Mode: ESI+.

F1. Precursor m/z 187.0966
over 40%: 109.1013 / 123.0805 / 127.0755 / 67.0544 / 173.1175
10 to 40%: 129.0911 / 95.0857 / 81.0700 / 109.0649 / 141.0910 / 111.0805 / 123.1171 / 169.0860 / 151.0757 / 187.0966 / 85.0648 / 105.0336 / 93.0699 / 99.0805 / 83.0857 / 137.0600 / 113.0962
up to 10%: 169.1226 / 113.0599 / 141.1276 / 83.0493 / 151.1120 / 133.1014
Composition C9H15O4+; not identified further. Retention time: 11.2 min.
Peaks: m/z 67.0544 C5H7+; m/z 81.0700 C6H9+; m/z 83.0493 C5H7O+; m/z 83.0857 C6H11+; m/z 85.0648 C5H9O+; m/z 93.0699 C7H9+ (C2H6O4 lost); m/z 95.0857 C7H11+ (C2H4O4 lost); m/z 99.0805 C6H11O+ (C3H4O3 lost); m/z 105.0336 C7H5O+ (C2H10O3 lost); m/z 109.0649 C7H9O+ (C2H6O3 lost); m/z 109.1013 C8H13+ (CH2O4 lost); m/z 111.0805 C7H11O+ (C2H4O3 lost); m/z 113.0599 C6H9O2+ (C3H6O2 lost); m/z 113.0962 C7H13O+ (C2H2O3 lost); m/z 123.0805 C8H11O+ (CH2O2 + H2O lost); m/z 127.0755 C7H11O2+ (C2H4O2 lost); m/z 129.0911 C7H13O2+ (C2H2O2 lost); m/z 137.0600 C8H9O2+ (CH6O2 lost); m/z 141.0910 C8H13O2+ (CH2O2 lost); m/z 151.0757 C9H11O2+ (2 H2O lost); m/z 169.0860 C9H13O3+ (H2O lost); m/z 187.0966 C9H15O4+ precursor

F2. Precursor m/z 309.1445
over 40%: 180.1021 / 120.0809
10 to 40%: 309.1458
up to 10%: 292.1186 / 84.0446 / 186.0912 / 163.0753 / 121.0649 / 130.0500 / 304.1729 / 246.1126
Ion C15H21N2O5+, likely [M+H]+ of C15H20N2O5; structure open. Class: Carboxylic acids and derivatives. Retention time: 11.2 min.
Peaks: m/z 84.0446 C4H6NO+; m/z 120.0809 C8H10N+; m/z 121.0649 C8H9O+; m/z 130.0500 C5H8NO3+; m/z 163.0753 C10H11O2+; m/z 180.1021 C10H14NO2+; m/z 186.0912 C12H12NO+; m/z 246.1126 C14H16NO3+ (CH5NO2 lost); m/z 292.1186 C15H18NO5+ (NH3 lost); m/z 309.1458 C15H21N2O5+ precursor
Ranked candidates for C15H20N2O5 [M+H]+: 0.23 COC(=O)C(Cc1ccccc1)NC(=O)CCC(N)C(=O)O (in silico); 0.77 not listed

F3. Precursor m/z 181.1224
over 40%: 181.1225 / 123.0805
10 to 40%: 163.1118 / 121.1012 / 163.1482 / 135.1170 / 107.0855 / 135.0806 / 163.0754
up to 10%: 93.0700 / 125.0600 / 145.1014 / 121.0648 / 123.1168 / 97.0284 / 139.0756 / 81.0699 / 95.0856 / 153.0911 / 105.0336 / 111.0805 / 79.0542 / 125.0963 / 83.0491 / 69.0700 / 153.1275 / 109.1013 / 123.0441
Composition C11H17O2+; not identified further. Retention time: 11.2 min.
Peaks: m/z 69.0700 C5H9+; m/z 79.0542 C6H7+; m/z 81.0699 C6H9+; m/z 83.0491 C5H7O+ (C6H10O lost); m/z 93.0700 C7H9+ (C4H8O2 lost); m/z 95.0856 C7H11+ (C4H6O2 lost); m/z 97.0284 C5H5O2+ (C6H12 lost); m/z 107.0855 C8H11+ (C3H6O2 lost); m/z 109.1013 C8H13+ (C3H4O2 lost); m/z 111.0805 C7H11O+ (C4H6O lost); m/z 121.0648 C8H9O+ (C3H8O lost); m/z 123.0441 C7H7O2+ (C4H10 lost); m/z 123.0805 C8H11O+ (C3H6O lost); m/z 123.1168 C9H15+ (C2H2O2 lost); m/z 125.0600 C7H9O2+ (C4H8 lost); m/z 125.0963 C8H13O+ (C3H4O lost); m/z 135.0806 C9H11O+ (C2H6O lost); m/z 135.1170 C10H15+ (CH2O2 lost); m/z 139.0756 C8H11O2+ (C3H6 lost); m/z 145.1014 C11H13+ (2 H2O lost); m/z 153.0911 C9H13O2+ (C2H4 lost); m/z 153.1275 C10H17O+ (CO lost); m/z 163.1118 C11H15O+ (H2O lost); m/z 181.1225 C11H17O2+ precursor
Ranked candidates for C11H16O2 [M+H]+: 0.09 Dihydroactinidiolide, CC1(C)CCCC2(C)OC(=O)C=C12; 0.04 CC1=C(C)C2(C)CC(=O)OC2(C)C1; 0.87 not listed

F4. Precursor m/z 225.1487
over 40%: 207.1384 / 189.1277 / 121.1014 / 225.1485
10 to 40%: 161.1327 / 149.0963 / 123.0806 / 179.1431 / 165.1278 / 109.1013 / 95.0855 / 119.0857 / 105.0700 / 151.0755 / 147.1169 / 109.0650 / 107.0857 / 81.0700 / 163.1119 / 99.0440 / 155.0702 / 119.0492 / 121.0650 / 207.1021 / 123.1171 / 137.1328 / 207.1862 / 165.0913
Ion C13H21O3+, likely [M+H]+ of C13H20O3; structure open. Retention time: 11.3 min.
Peaks: m/z 81.0700 C6H9+; m/z 95.0855 C7H11+; m/z 99.0440 C5H7O2+; m/z 105.0700 C8H9+; m/z 107.0857 C8H11+; m/z 109.0650 C7H9O+; m/z 109.1013 C8H13+; m/z 119.0492 C8H7O+; m/z 119.0857 C9H11+; m/z 121.0650 C8H9O+; m/z 123.0806 C8H11O+; m/z 123.1171 C9H15+; m/z 137.1328 C10H17+ (C3H4O3 lost); m/z 147.1169 C11H15+ (C2H6O3 lost); m/z 149.0963 C10H13O+ (C3H8O2 lost); m/z 151.0755 C9H11O2+ (C4H10O lost); m/z 155.0702 C8H11O3+ (C5H10 lost); m/z 161.1327 C12H17+ (CH2O2 + H2O lost); m/z 163.1119 C11H15O+ (C2H6O2 lost); m/z 165.0913 C10H13O2+ (C3H8O lost); m/z 165.1278 C11H17O+ (C2H4O2 lost); m/z 179.1431 C12H19O+ (CH2O2 lost); m/z 189.1277 C13H17O+ (2 H2O lost); m/z 207.1384 C13H19O2+ (H2O lost); m/z 225.1485 C13H21O3+ precursor

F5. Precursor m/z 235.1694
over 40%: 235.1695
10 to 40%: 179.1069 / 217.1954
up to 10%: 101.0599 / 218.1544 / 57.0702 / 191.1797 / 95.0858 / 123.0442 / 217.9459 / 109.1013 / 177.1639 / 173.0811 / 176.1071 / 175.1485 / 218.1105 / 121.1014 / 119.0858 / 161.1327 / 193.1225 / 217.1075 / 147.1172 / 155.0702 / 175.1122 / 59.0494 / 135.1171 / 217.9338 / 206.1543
Ion C15H23O2+, likely [M+H]+ of C15H22O2; structure open. Retention time: 11.3 min.
Peaks: m/z 57.0702 C4H9+; m/z 59.0494 C3H7O+; m/z 95.0858 C7H11+; m/z 101.0599 C5H9O2+; m/z 109.1013 C8H13+; m/z 119.0858 C9H11+; m/z 123.0442 C7H7O2+; m/z 135.1171 C10H15+; m/z 147.1172 C11H15+ (C4H8O2 lost); m/z 161.1327 C12H17+ (C3H6O2 lost); m/z 175.1122 C12H15O+ (C3H8O lost); m/z 175.1485 C13H19+ (C2H4O2 lost); m/z 177.1639 C13H21+ (C2H2O2 lost); m/z 179.1069 C11H15O2+ (C4H8 lost); m/z 191.1797 C14H23+ (CO2 lost); m/z 193.1225 C12H17O2+ (C3H6 lost); m/z 235.1695 C15H23O2+ precursor

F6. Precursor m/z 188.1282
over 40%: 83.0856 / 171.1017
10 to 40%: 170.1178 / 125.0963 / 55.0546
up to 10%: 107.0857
Composition C9H18NO3+; not identified further. Retention time: 11.3 min.
Peaks: m/z 55.0546 C4H7+; m/z 83.0856 C6H11+; m/z 107.0857 C8H11+ (CH7NO3 lost); m/z 125.0963 C8H13O+ (CH5NO2 lost); m/z 170.1178 C9H16NO2+ (H2O lost); m/z 171.1017 C9H15O3+ (NH3 lost)

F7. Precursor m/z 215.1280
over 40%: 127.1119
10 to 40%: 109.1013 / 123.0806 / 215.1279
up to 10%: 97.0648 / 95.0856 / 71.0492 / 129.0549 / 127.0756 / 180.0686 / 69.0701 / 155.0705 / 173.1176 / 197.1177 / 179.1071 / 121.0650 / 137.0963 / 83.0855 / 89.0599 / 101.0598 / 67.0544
Composition C11H19O4+; not identified further. Retention time: 11.4 min.
Peaks: m/z 67.0544 C5H7+; m/z 69.0701 C5H9+; m/z 71.0492 C4H7O+; m/z 83.0855 C6H11+; m/z 89.0599 C4H9O2+; m/z 95.0856 C7H11+; m/z 97.0648 C6H9O+; m/z 101.0598 C5H9O2+; m/z 109.1013 C8H13+; m/z 121.0650 C8H9O+ (C3H10O3 lost); m/z 123.0806 C8H11O+ (C3H8O3 lost); m/z 127.0756 C7H11O2+ (C4H8O2 lost); m/z 127.1119 C8H15O+ (C3H4O3 lost); m/z 129.0549 C6H9O3+ (C5H10O lost); m/z 137.0963 C9H13O+ (C2H6O3 lost); m/z 155.0705 C8H11O3+ (C3H8O lost); m/z 173.1176 C9H17O3+ (C2H2O lost); m/z 179.1071 C11H15O2+ (2 H2O lost); m/z 197.1177 C11H17O3+ (H2O lost); m/z 215.1279 C11H19O4+ precursor

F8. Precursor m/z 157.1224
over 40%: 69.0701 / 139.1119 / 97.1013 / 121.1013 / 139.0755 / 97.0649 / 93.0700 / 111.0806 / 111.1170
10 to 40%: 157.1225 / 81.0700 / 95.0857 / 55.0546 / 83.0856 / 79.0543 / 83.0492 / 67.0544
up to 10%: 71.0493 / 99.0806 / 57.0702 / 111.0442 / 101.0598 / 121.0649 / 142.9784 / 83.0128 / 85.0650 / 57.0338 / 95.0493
Ion C9H17O2+, likely [M+H]+ of C9H16O2; structure open. Class: Lactones. Retention time: 11.4 min.
Peaks: m/z 55.0546 C4H7+; m/z 57.0338 C3H5O+; m/z 57.0702 C4H9+; m/z 67.0544 C5H7+ (C4H10O2 lost); m/z 69.0701 C5H9+ (C4H8O2 lost); m/z 71.0493 C4H7O+ (C5H10O lost); m/z 79.0543 C6H7+ (C3H10O2 lost); m/z 81.0700 C6H9+ (C3H8O2 lost); m/z 83.0492 C5H7O+ (C4H10O lost); m/z 83.0856 C6H11+ (C3H6O2 lost); m/z 85.0650 C5H9O+ (C4H8O lost); m/z 93.0700 C7H9+ (C2H8O2 lost); m/z 95.0493 C6H7O+ (C3H10O lost); m/z 95.0857 C7H11+ (C2H6O2 lost); m/z 97.0649 C6H9O+ (C3H8O lost); m/z 97.1013 C7H13+ (C2H4O2 lost); m/z 99.0806 C6H11O+ (C3H6O lost); m/z 101.0598 C5H9O2+ (C4H8 lost); m/z 111.0806 C7H11O+ (C2H6O lost); m/z 111.1170 C8H15+ (CH2O2 lost); m/z 139.1119 C9H15O+ (H2O lost); m/z 157.1225 C9H17O2+ precursor
Ranked candidates for C9H16O2 [M+H]+: 0.10 Delta-nonalactone, CCCCC1CCCC(=O)O1; 0.08 Allyl hexanoate, C=CCOC(=O)CCCCC; 0.06 Hept-trans-2-en-1-yl acetate, CCCCC=CCOC(C)=O; 0.06 8-ethyloxocan-2-one, CCC1CCCCCC(=O)O1; 0.05 -Nonanolactone, CCCCCC1CCC(=O)O1; 0.65 not listed

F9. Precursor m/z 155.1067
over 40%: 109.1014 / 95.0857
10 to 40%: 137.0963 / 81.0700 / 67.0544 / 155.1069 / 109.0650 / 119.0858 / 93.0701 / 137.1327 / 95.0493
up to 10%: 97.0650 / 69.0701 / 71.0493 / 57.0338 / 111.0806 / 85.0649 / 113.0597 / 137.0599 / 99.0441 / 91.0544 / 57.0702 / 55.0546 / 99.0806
Ion C9H15O2+, likely [M+H]+ of C9H14O2; structure open. Retention time: 11.4 min.
Peaks: m/z 55.0546 C4H7+; m/z 57.0338 C3H5O+ (C6H10O lost); m/z 57.0702 C4H9+ (C5H6O2 lost); m/z 67.0544 C5H7+ (C4H8O2 lost); m/z 69.0701 C5H9+ (C4H6O2 lost); m/z 71.0493 C4H7O+ (C5H8O lost); m/z 81.0700 C6H9+ (C3H6O2 lost); m/z 85.0649 C5H9O+ (C4H6O lost); m/z 91.0544 C7H7+ (C2H8O2 lost); m/z 93.0701 C7H9+ (C2H6O2 lost); m/z 95.0493 C6H7O+ (C3H8O lost); m/z 95.0857 C7H11+ (C2H4O2 lost); m/z 97.0650 C6H9O+ (C3H6O lost); m/z 99.0441 C5H7O2+ (C4H8 lost); m/z 99.0806 C6H11O+ (C3H4O lost); m/z 109.0650 C7H9O+ (C2H6O lost); m/z 109.1014 C8H13+ (CH2O2 lost); m/z 111.0806 C7H11O+ (C2H4O lost); m/z 113.0597 C6H9O2+ (C3H6 lost); m/z 119.0858 C9H11+ (2 H2O lost); m/z 137.0963 C9H13O+ (H2O lost); m/z 155.1069 C9H15O2+ precursor
Ranked candidates for C9H14O2 [M+H]+: 0.18 5-pent-1-enyloxolan-2-one, CCCC=CC1CCC(=O)O1; 0.82 not listed

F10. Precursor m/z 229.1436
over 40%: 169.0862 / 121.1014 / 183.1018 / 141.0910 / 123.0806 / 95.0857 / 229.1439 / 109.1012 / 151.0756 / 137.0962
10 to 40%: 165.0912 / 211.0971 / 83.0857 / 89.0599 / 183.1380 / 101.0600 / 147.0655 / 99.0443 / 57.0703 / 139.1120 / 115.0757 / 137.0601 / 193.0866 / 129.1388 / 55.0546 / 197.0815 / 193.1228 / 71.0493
Ion C12H21O4+, likely [M+H]+ of C12H20O4; structure open. Retention time: 11.4 min.
Peaks: m/z 55.0546 C4H7+; m/z 57.0703 C4H9+; m/z 71.0493 C4H7O+; m/z 83.0857 C6H11+; m/z 89.0599 C4H9O2+; m/z 95.0857 C7H11+; m/z 99.0443 C5H7O2+; m/z 101.0600 C5H9O2+; m/z 109.1012 C8H13+; m/z 115.0757 C6H11O2+; m/z 123.0806 C8H11O+; m/z 137.0962 C9H13O+ (C3H8O3 lost); m/z 139.1120 C9H15O+ (C3H6O3 lost); m/z 141.0910 C8H13O2+ (C4H8O2 lost); m/z 147.0655 C6H11O4+ (C6H10 lost); m/z 151.0756 C9H11O2+ (C3H10O2 lost); m/z 165.0912 C10H13O2+ (C2H8O2 lost); m/z 169.0862 C9H13O3+ (C3H8O lost); m/z 183.1018 C10H15O3+ (C2H6O lost); m/z 183.1380 C11H19O2+ (CH2O2 lost); m/z 193.1228 C12H17O2+ (2 H2O lost); m/z 229.1439 C12H21O4+ precursor

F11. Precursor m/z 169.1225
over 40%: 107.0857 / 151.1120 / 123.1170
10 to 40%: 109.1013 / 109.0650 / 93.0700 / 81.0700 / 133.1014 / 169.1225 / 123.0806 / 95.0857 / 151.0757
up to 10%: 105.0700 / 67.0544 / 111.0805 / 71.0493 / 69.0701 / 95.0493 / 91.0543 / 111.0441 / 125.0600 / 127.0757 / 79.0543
Composition C10H17O2+; not identified further. Retention time: 11.4 min.
Peaks: m/z 67.0544 C5H7+; m/z 69.0701 C5H9+; m/z 71.0493 C4H7O+ (C6H10O lost); m/z 79.0543 C6H7+ (C4H10O2 lost); m/z 81.0700 C6H9+ (C4H8O2 lost); m/z 91.0543 C7H7+ (C3H10O2 lost); m/z 93.0700 C7H9+ (C3H8O2 lost); m/z 95.0493 C6H7O+ (C4H10O lost); m/z 95.0857 C7H11+ (C3H6O2 lost); m/z 105.0700 C8H9+ (C2H8O2 lost); m/z 107.0857 C8H11+ (C2H6O2 lost); m/z 109.0650 C7H9O+ (C3H8O lost); m/z 109.1013 C8H13+ (C2H4O2 lost); m/z 111.0441 C6H7O2+ (C4H10 lost); m/z 111.0805 C7H11O+ (C3H6O lost); m/z 123.0806 C8H11O+ (C2H6O lost); m/z 123.1170 C9H15+ (CH2O2 lost); m/z 125.0600 C7H9O2+ (C3H8 lost); m/z 127.0757 C7H11O2+ (C3H6 lost); m/z 133.1014 C10H13+ (2 H2O lost); m/z 151.1120 C10H15O+ (H2O lost); m/z 169.1225 C10H17O2+ precursor

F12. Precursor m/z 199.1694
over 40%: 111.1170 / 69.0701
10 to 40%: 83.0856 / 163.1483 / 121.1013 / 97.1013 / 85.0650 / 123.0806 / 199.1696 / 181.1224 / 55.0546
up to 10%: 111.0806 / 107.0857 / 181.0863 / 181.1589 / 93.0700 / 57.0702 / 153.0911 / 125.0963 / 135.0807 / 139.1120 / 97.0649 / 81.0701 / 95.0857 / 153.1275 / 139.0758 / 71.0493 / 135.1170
Composition C12H23O2+; not identified further. Retention time: 11.4 min.
Peaks: m/z 55.0546 C4H7+; m/z 57.0702 C4H9+; m/z 69.0701 C5H9+; m/z 71.0493 C4H7O+; m/z 81.0701 C6H9+; m/z 83.0856 C6H11+; m/z 85.0650 C5H9O+; m/z 93.0700 C7H9+; m/z 95.0857 C7H11+; m/z 97.0649 C6H9O+; m/z 97.1013 C7H13+; m/z 107.0857 C8H11+ (C4H12O2 lost); m/z 111.0806 C7H11O+ (C5H12O lost); m/z 111.1170 C8H15+ (C4H8O2 lost); m/z 125.0963 C8H13O+ (C4H10O lost); m/z 135.1170 C10H15+ (C2H8O2 lost); m/z 139.1120 C9H15O+ (C3H8O lost); m/z 153.1275 C10H17O+ (C2H6O lost); m/z 163.1483 C12H19+ (2 H2O lost); m/z 181.1589 C12H21O+ (H2O lost); m/z 199.1696 C12H23O2+ precursor

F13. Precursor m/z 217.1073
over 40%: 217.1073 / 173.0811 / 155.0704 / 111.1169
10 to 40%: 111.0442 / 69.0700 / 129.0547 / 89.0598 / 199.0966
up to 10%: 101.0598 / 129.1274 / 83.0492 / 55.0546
Ion formula probably C10H17O5+. Retention time: 11.5 min.
Peaks: m/z 55.0546 C4H7+; m/z 69.0700 C5H9+; m/z 83.0492 C5H7O+; m/z 89.0598 C4H9O2+; m/z 101.0598 C5H9O2+; m/z 111.0442 C6H7O2+; m/z 111.1169 C8H15+; m/z 129.0547 C6H9O3+ (C4H8O2 lost); m/z 129.1274 C8H17O+ (C2O4 lost); m/z 155.0704 C8H11O3+ (C2H6O2 lost); m/z 173.0811 C8H13O4+ (C2H4O lost); m/z 199.0966 C10H15O4+ (H2O lost); m/z 217.1073 C10H17O5+ precursor

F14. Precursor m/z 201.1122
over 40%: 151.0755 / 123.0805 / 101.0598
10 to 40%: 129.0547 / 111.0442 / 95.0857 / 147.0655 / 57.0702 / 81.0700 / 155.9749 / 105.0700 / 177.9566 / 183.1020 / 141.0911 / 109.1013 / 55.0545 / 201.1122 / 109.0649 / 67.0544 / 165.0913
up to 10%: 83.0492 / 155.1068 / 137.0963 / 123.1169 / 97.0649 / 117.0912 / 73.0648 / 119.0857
Composition C10H17O4+; not identified further. Retention time: 11.5 min.
Peaks: m/z 55.0545 C4H7+; m/z 57.0702 C4H9+; m/z 67.0544 C5H7+; m/z 73.0648 C4H9O+; m/z 81.0700 C6H9+; m/z 83.0492 C5H7O+; m/z 95.0857 C7H11+; m/z 97.0649 C6H9O+; m/z 101.0598 C5H9O2+; m/z 105.0700 C8H9+ (C2H8O4 lost); m/z 109.0649 C7H9O+ (C3H8O3 lost); m/z 109.1013 C8H13+ (C2H4O4 lost); m/z 111.0442 C6H7O2+ (C4H10O2 lost); m/z 117.0912 C6H13O2+ (C4H4O2 lost); m/z 119.0857 C9H11+ (CH6O4 lost); m/z 123.0805 C8H11O+ (C2H6O3 lost); m/z 123.1169 C9H15+ (CH2O4 lost); m/z 129.0547 C6H9O3+ (C4H8O lost); m/z 137.0963 C9H13O+ (CH2O2 + H2O lost); m/z 141.0911 C8H13O2+ (C2H4O2 lost); m/z 147.0655 C6H11O4+ (C4H6 lost); m/z 151.0755 C9H11O2+ (CH6O2 lost); m/z 155.1068 C9H15O2+ (CH2O2 lost); m/z 165.0913 C10H13O2+ (2 H2O lost); m/z 183.1020 C10H15O3+ (H2O lost); m/z 201.1122 C10H17O4+ precursor

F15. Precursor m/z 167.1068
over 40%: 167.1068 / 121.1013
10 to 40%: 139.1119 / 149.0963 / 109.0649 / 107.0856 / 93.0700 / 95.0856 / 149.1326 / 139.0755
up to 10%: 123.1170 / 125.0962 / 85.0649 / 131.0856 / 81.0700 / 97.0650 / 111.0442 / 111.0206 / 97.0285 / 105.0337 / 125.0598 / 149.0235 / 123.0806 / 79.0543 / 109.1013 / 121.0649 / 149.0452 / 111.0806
Composition C10H15O2+; not identified further. Retention time: 11.5 min.
Peaks: m/z 79.0543 C6H7+ (C4H8O2 lost); m/z 81.0700 C6H9+ (C4H6O2 lost); m/z 85.0649 C5H9O+ (C5H6O lost); m/z 93.0700 C7H9+ (C3H6O2 lost); m/z 95.0856 C7H11+ (C3H4O2 lost); m/z 97.0285 C5H5O2+ (C5H10 lost); m/z 97.0650 C6H9O+ (C4H6O lost); m/z 105.0337 C7H5O+ (C3H10O lost); m/z 107.0856 C8H11+ (C2H4O2 lost); m/z 109.0649 C7H9O+ (C3H6O lost); m/z 109.1013 C8H13+ (C2H2O2 lost); m/z 111.0442 C6H7O2+ (C4H8 lost); m/z 111.0806 C7H11O+ (C3H4O lost); m/z 121.0649 C8H9O+ (C2H6O lost); m/z 123.0806 C8H11O+ (C2H4O lost); m/z 123.1170 C9H15+ (CO2 lost); m/z 125.0598 C7H9O2+ (C3H6 lost); m/z 125.0962 C8H13O+ (C2H2O lost); m/z 131.0856 C10H11+ (2 H2O lost); m/z 139.0755 C8H11O2+ (C2H4 lost); m/z 139.1119 C9H15O+ (CO lost); m/z 149.0963 C10H13O+ (H2O lost); m/z 167.1068 C10H15O2+ precursor

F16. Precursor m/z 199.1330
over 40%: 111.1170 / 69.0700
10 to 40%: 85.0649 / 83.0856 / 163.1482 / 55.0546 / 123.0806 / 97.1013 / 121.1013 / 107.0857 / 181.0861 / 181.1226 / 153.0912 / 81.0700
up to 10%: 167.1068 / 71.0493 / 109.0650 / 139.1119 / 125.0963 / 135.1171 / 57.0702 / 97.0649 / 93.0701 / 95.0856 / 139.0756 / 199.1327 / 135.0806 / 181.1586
Composition C11H19O3+; not identified further. Retention time: 11.5 min.
Peaks: m/z 55.0546 C4H7+; m/z 57.0702 C4H9+; m/z 69.0700 C5H9+; m/z 71.0493 C4H7O+; m/z 81.0700 C6H9+; m/z 83.0856 C6H11+; m/z 85.0649 C5H9O+; m/z 93.0701 C7H9+; m/z 95.0856 C7H11+; m/z 97.0649 C6H9O+; m/z 97.1013 C7H13+; m/z 107.0857 C8H11+ (C3H8O3 lost); m/z 109.0650 C7H9O+ (C4H10O2 lost); m/z 111.1170 C8H15+ (C3H4O3 lost); m/z 123.0806 C8H11O+ (C3H8O2 lost); m/z 125.0963 C8H13O+ (C3H6O2 lost); m/z 135.0806 C9H11O+ (C2H8O2 lost); m/z 135.1171 C10H15+ (CH2O2 + H2O lost); m/z 139.0756 C8H11O2+ (C3H8O lost); m/z 139.1119 C9H15O+ (C2H4O2 lost); m/z 153.0912 C9H13O2+ (C2H6O lost); m/z 167.1068 C10H15O2+ (CH4O lost); m/z 181.1226 C11H17O2+ (H2O lost); m/z 199.1327 C11H19O3+ precursor

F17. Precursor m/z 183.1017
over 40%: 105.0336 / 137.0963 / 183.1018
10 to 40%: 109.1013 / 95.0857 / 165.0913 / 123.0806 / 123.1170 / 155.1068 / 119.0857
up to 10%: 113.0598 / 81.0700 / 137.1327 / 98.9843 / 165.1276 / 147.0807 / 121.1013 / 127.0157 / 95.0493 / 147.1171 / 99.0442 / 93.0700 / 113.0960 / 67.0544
Composition C10H15O3+; not identified further. Retention time: 11.6 min.
Peaks: m/z 67.0544 C5H7+; m/z 81.0700 C6H9+; m/z 93.0700 C7H9+ (C3H6O3 lost); m/z 95.0493 C6H7O+ (C4H8O2 lost); m/z 95.0857 C7H11+ (C3H4O3 lost); m/z 99.0442 C5H7O2+ (C5H8O lost); m/z 105.0336 C7H5O+ (C3H10O2 lost); m/z 109.1013 C8H13+ (C2H2O3 lost); m/z 113.0598 C6H9O2+ (C4H6O lost); m/z 113.0960 C7H13O+ (C3H2O2 lost); m/z 119.0857 C9H11+ (CH2O2 + H2O lost); m/z 123.0806 C8H11O+ (C2H4O2 lost); m/z 137.0963 C9H13O+ (CH2O2 lost); m/z 147.0807 C10H11O+ (2 H2O lost); m/z 155.1068 C9H15O2+ (CO lost); m/z 165.0913 C10H13O2+ (H2O lost); m/z 183.1018 C10H15O3+ precursor

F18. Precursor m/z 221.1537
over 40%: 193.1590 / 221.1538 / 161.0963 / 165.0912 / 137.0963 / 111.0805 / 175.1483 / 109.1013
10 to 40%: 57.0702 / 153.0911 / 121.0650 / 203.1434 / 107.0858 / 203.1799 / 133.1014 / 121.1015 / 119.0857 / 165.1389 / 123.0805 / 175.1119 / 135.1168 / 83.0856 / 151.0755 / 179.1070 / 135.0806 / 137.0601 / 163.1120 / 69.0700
Composition C14H21O2+; not identified further. Retention time: 11.6 min.
Peaks: m/z 57.0702 C4H9+; m/z 69.0700 C5H9+; m/z 83.0856 C6H11+; m/z 107.0858 C8H11+; m/z 109.1013 C8H13+; m/z 111.0805 C7H11O+; m/z 119.0857 C9H11+; m/z 121.0650 C8H9O+; m/z 123.0805 C8H11O+ (C6H10O lost); m/z 133.1014 C10H13+ (C4H8O2 lost); m/z 135.0806 C9H11O+ (C5H10O lost); m/z 135.1168 C10H15+ (C4H6O2 lost); m/z 137.0601 C8H9O2+ (C6H12 lost); m/z 137.0963 C9H13O+ (C5H8O lost); m/z 151.0755 C9H11O2+ (C5H10 lost); m/z 153.0911 C9H13O2+ (C5H8 lost); m/z 161.0963 C11H13O+ (C3H8O lost); m/z 163.1120 C11H15O+ (C3H6O lost); m/z 165.0912 C10H13O2+ (C4H8 lost); m/z 175.1119 C12H15O+ (C2H6O lost); m/z 175.1483 C13H19+ (CH2O2 lost); m/z 179.1070 C11H15O2+ (C3H6 lost); m/z 193.1590 C13H21O+ (CO lost); m/z 203.1434 C14H19O+ (H2O lost); m/z 221.1538 C14H21O2+ precursor

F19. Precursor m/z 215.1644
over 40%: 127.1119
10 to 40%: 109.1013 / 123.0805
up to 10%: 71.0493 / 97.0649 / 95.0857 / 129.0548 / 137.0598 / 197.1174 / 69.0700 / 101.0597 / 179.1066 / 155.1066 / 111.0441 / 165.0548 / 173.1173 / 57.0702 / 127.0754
Ion C12H23O3+, likely [M+H]+ of C12H22O3; structure open. Retention time: 11.6 min.
Peaks: m/z 57.0702 C4H9+; m/z 69.0700 C5H9+; m/z 71.0493 C4H7O+; m/z 95.0857 C7H11+; m/z 97.0649 C6H9O+; m/z 101.0597 C5H9O2+; m/z 109.1013 C8H13+; m/z 111.0441 C6H7O2+; m/z 127.0754 C7H11O2+ (C5H12O lost); m/z 127.1119 C8H15O+ (C4H8O2 lost); m/z 129.0548 C6H9O3+ (C6H14 lost); m/z 155.1066 C9H15O2+ (C3H8O lost); m/z 173.1173 C9H17O3+ (C3H6 lost)

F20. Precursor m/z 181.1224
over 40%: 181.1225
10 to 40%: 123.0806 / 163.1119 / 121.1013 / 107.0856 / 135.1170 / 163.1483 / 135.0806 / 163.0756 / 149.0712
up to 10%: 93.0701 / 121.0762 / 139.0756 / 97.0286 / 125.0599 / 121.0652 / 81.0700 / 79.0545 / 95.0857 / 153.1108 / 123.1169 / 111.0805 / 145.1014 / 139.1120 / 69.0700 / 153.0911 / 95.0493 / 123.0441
Composition C11H17O2+; not identified further. Retention time: 11.6 min.
Peaks: m/z 69.0700 C5H9+; m/z 79.0545 C6H7+; m/z 81.0700 C6H9+; m/z 93.0701 C7H9+ (C4H8O2 lost); m/z 95.0493 C6H7O+ (C5H10O lost); m/z 95.0857 C7H11+ (C4H6O2 lost); m/z 97.0286 C5H5O2+ (C6H12 lost); m/z 107.0856 C8H11+ (C3H6O2 lost); m/z 111.0805 C7H11O+ (C4H6O lost); m/z 121.0652 C8H9O+ (C3H8O lost); m/z 123.0441 C7H7O2+ (C4H10 lost); m/z 123.0806 C8H11O+ (C3H6O lost); m/z 123.1169 C9H15+ (C2H2O2 lost); m/z 125.0599 C7H9O2+ (C4H8 lost); m/z 135.0806 C9H11O+ (C2H6O lost); m/z 135.1170 C10H15+ (CH2O2 lost); m/z 139.0756 C8H11O2+ (C3H6 lost); m/z 139.1120 C9H15O+ (C2H2O lost); m/z 145.1014 C11H13+ (2 H2O lost); m/z 153.0911 C9H13O2+ (C2H4 lost); m/z 163.1119 C11H15O+ (H2O lost); m/z 181.1225 C11H17O2+ precursor

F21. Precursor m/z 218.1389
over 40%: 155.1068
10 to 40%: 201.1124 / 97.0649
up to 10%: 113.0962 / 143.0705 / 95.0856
Composition C10H20NO4+; not identified further. Retention time: 11.6 min.
Peaks: m/z 95.0856 C7H11+; m/z 97.0649 C6H9O+; m/z 113.0962 C7H13O+; m/z 143.0705 C7H11O3+ (C3H9NO lost); m/z 155.1068 C9H15O2+ (CH5NO2 lost); m/z 201.1124 C10H17O4+ (NH3 lost)

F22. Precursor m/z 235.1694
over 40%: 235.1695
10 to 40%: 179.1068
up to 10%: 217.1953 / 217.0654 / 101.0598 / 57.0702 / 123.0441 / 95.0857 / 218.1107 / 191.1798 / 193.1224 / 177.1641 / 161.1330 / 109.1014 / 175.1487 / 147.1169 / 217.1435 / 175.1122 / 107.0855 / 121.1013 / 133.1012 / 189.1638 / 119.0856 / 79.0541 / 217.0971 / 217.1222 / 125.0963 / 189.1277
Ion C15H23O2+, likely [M+H]+ of C15H22O2; structure open. Retention time: 11.7 min.
Peaks: m/z 57.0702 C4H9+; m/z 79.0541 C6H7+; m/z 95.0857 C7H11+; m/z 101.0598 C5H9O2+; m/z 107.0855 C8H11+; m/z 109.1014 C8H13+; m/z 119.0856 C9H11+; m/z 123.0441 C7H7O2+; m/z 125.0963 C8H13O+; m/z 133.1012 C10H13+; m/z 147.1169 C11H15+ (C4H8O2 lost); m/z 161.1330 C12H17+ (C3H6O2 lost); m/z 175.1122 C12H15O+ (C3H8O lost); m/z 175.1487 C13H19+ (C2H4O2 lost); m/z 177.1641 C13H21+ (C2H2O2 lost); m/z 179.1068 C11H15O2+ (C4H8 lost); m/z 189.1277 C13H17O+ (C2H6O lost); m/z 189.1638 C14H21+ (CH2O2 lost); m/z 191.1798 C14H23+ (CO2 lost); m/z 193.1224 C12H17O2+ (C3H6 lost); m/z 235.1695 C15H23O2+ precursor

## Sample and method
Listed for the study as a whole: Synechococcus, environmental samples
MS platform: Q Exactive HF
Preparation in this study: Extracts analysed by reversed-phase LC-MS/MS on a Q Exactive HF in positive mode; triplicate injections.
Material: algae extract
Method: positive mode LC-MS/MS, Q Exactive HF
Project: DOM Interlab-LCMS 2021 - Lab24
Keywords: InterLab Study, DOM
